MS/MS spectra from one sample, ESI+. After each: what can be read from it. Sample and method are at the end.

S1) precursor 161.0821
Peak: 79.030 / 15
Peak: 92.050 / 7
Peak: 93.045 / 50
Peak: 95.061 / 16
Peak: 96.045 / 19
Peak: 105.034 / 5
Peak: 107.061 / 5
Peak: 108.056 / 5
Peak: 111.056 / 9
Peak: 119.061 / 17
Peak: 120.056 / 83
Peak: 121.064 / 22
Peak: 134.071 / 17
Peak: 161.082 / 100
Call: Composition C8H9N4+; not identified further. Retention time: 0.3 min.

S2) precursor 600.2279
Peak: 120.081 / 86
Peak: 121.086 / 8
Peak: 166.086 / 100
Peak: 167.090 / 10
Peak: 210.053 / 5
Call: Unassigned. Retention time: 0.6 min.

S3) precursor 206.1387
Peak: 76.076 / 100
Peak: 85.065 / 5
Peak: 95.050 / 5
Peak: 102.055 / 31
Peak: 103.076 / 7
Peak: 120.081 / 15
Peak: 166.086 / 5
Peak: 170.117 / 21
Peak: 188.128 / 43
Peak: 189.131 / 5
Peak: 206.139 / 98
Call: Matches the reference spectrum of Dexpanthenol. Formula C9H19NO4, ion [M+H]+, structure CC(C)(CO)C(O)C(=O)NCCCO. Retention time: 0.6 min.

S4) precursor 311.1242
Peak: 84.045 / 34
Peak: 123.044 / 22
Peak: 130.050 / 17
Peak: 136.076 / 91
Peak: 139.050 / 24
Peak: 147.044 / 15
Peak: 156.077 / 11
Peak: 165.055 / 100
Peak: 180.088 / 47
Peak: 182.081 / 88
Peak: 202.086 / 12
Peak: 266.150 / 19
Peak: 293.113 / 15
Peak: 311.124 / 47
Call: Neutral losses: C5H7NO3 (pyroglutamic acid) to 182.081. Diagnostic: 136.076 tyrosine immonium. [M+H]+ of C14H18N2O6. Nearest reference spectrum Glutamyltyrosine, NC(CCC(=O)NC(Cc1ccc(O)cc1)C(=O)O)C(=O)O; the fit is partial, so an isomer is as likely. The spectrum does not separate it from alpha-Glutamyl-Tyrosine (NC(CCC(=O)O)C(=O)NC(Cc1ccc(O)cc1)C(=O)O). Retention time: 0.6 min.

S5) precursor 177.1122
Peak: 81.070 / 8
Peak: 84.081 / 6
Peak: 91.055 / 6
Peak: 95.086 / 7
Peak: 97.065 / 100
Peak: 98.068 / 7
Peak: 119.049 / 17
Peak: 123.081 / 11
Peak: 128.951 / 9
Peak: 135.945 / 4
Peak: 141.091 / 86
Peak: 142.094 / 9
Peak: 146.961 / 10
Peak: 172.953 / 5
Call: Likely formula C8H16O4 ([M+H]+, ion C8H17O4+). Retention time: 0.7 min.
Possible structures for C8H16O4 [M+H]+ (probability): CC(O)C1(O)CCC(O)OC1C (in silico): 0.18; 2,3-Dihydropyrenophorolic acid, CC(O)CCC(O)CCC(=O)O: 0.04; not listed: 0.78

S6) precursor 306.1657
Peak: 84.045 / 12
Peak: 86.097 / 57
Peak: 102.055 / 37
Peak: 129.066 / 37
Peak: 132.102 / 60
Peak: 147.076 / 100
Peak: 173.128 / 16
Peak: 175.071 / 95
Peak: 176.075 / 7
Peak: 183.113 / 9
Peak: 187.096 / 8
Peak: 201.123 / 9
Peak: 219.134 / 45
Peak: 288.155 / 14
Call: Fragment formulas: 175.071 C6H11N2O4+, 147.076 C5H11N2O3+. Likely formula C12H23N3O6 ([M+H]+, ion C12H24N3O6+). Retention time: 0.8 min.
Possible structures for C12H23N3O6 [M+H]+ (probability): Ser-Ser-Leu, CC(C)CC(NC(=O)C(CO)NC(=O)C(N)CO)C(=O)O: 0.49; Ser-Ser-Ile, CCC(C)C(NC(=O)C(CO)NC(=O)C(N)CO)C(=O)O: 0.10; not listed: 0.41

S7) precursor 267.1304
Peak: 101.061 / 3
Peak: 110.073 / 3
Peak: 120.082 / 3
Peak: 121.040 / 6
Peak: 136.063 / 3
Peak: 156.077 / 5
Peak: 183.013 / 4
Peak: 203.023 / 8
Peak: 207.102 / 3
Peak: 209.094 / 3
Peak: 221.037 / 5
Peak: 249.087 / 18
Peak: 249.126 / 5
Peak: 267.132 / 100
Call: No confident match or formula. Retention time: 0.8 min.

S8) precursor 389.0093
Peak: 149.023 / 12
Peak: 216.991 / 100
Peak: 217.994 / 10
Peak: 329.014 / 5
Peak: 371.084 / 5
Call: Unknown. Retention time: 0.9 min.

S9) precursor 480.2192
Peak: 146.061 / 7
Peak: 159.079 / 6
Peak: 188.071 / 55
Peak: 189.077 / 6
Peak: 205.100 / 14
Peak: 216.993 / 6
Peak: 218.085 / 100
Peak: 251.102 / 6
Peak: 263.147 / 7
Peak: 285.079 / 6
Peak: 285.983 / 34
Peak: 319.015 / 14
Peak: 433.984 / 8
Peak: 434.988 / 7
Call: Unassigned. Retention time: 0.9 min.

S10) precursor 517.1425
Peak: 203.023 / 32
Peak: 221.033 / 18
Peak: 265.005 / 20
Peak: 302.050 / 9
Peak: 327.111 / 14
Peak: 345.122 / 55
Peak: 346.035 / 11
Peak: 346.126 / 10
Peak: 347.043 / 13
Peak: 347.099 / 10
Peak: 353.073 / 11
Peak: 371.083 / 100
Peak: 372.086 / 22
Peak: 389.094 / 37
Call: Unassigned. Retention time: 1.0 min.

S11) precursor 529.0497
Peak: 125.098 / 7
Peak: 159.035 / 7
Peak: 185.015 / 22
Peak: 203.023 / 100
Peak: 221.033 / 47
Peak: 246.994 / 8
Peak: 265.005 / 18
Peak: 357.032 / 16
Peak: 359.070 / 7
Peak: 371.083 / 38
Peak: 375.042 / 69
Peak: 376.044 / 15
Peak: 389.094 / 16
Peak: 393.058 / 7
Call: Unassigned. Retention time: 1.0 min.

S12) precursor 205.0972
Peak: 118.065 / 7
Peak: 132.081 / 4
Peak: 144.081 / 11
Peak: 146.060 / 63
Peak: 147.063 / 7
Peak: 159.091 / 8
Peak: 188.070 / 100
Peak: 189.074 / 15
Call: [M+H]+ of Tryptophan (C11H12N2O2); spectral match. NC(Cc1c[nH]c2ccccc12)C(=O)O Alternative with the same formula: O=C(O)CNCc1c[nH]c2ccccc12. Retention time: 1.0 min.

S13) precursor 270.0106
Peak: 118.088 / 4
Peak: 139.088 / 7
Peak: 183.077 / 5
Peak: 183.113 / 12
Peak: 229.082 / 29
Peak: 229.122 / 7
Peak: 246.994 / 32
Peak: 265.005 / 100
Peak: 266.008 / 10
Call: Not annotated. Retention time: 1.0 min.

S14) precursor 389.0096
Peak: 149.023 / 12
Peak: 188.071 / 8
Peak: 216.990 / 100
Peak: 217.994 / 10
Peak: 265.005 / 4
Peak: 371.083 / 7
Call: Unassigned. Retention time: 1.0 min.

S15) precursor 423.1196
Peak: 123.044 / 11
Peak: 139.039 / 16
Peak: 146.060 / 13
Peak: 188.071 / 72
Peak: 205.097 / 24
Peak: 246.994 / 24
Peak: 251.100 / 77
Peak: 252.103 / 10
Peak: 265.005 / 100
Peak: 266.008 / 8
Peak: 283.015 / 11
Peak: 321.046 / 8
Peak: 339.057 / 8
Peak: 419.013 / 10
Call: Unknown. Retention time: 1.0 min.

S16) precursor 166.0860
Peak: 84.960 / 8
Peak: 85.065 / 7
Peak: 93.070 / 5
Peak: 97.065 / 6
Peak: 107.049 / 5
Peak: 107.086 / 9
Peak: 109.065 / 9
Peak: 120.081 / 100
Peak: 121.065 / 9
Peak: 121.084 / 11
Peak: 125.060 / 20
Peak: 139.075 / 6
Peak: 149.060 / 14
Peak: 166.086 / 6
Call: Composition C9H12NO2+; not identified further. May be an in-source fragment. Retention time: 1.1 min.

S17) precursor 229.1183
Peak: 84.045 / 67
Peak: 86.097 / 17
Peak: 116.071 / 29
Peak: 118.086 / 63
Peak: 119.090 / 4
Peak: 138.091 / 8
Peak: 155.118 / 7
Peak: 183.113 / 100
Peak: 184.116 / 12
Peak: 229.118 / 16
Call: C10H16N2O4, [M+H]+: Pyroglutamylvaline or an isomer (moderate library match). C(NC(=O)C1CCC(=O)N1)(C(=O)O)C(C)C. Retention time: 1.1 min.

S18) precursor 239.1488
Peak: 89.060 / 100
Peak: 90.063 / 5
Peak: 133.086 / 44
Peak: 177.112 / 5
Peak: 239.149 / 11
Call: Assigned ions: 177.112 C8H17O4+, 133.086 C6H13O3+, 89.060 C4H9O2+. Composition C10H23O6+; not identified further. Retention time: 1.1 min.

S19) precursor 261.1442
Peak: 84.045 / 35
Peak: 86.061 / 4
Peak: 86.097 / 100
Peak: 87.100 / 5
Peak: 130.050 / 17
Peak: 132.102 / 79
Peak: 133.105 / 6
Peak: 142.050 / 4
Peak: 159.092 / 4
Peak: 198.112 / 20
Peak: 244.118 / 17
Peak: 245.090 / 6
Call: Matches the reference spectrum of gamma-Glutamylleucine. Formula C11H20N2O5, ion [M+H]+, structure CC(C)CC(NC(=O)CCC(N)C(=O)O)C(=O)O. No standard was run, so an isomer is possible. Retention time: 1.2 min.

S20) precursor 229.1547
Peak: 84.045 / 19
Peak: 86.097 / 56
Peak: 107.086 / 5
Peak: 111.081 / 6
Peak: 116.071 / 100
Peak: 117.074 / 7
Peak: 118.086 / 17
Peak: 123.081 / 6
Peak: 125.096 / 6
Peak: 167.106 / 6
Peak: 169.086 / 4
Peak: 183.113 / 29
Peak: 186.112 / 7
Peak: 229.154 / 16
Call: Fragments: 183.113 C9H15N2O2+, 116.071 C5H10NO2+, 86.097 C5H12N+. Likely formula C11H20N2O3 ([M+H]+, ion C11H21N2O3+). Retention time: 1.3 min.
Possible structures for C11H20N2O3 [M+H]+ (probability): Leucylproline, CC(C)CC(N)C(=O)N1CCCC1C(=O)O: 0.07; H-Ile-Pro-OH, CCC(C)C(N)C(=O)N1CCCC1C(=O)O: 0.04; not listed: 0.89

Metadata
Source: Homo sapiens
Instrument: Q Exactive
Preparation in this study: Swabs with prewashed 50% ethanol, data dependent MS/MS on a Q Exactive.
Extract: 50% ethanol swab
Material: skin or object surface swab
Title: MS Group 4 Person 4.1 through 4.4
